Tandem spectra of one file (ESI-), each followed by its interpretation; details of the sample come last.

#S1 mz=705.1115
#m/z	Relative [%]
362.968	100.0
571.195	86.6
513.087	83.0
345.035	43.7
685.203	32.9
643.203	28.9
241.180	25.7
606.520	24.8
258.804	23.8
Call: Precursor ion composition C28H32BrF2N2O12-; no structure assigned. Observed at 16.5 min. Collision energy 35.
Assigned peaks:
  241.180: C14H25O3-

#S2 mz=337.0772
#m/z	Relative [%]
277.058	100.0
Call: Composition C12H17O11-; not identified further. Confidence 0.94. Observed at 20.1 min. Collision energy 35.
Assigned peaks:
  277.058: C10H13O9- loss of C2H4O2

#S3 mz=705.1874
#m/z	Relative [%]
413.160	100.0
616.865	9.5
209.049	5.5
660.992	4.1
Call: Level 4: C28H33F3N4O14 | [M-H]-. Observed at 44.9 min. Collision energy 35.

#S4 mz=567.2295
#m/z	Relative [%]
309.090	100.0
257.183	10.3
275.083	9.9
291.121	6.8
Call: Formula C27H30F2N8O4 ([M-H]-), rings plus double bonds: 16. No structure assigned. Observed at 62.1 min. Collision energy 35.

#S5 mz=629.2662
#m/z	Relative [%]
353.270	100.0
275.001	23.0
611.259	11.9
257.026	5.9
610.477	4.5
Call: Ion C33H39F2N2O8-; neutral C33H40F2N2O8, RDBE 14; structure open. Observed at 65.9 min. Collision energy 35.
Assigned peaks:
  611.259: C33H37F2N2O7- loss of H2O

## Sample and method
Listed for the study as a whole: Petroselinum crispum, blank sample
Instrument: LTQ-FT (Thermo Fisher Scientific)
This injection: treatment: cultivation shelf grown, 15N labeled; organism: Petroselinum crispum; tissue: root
Project: LC-MS analysis of parsley
Repository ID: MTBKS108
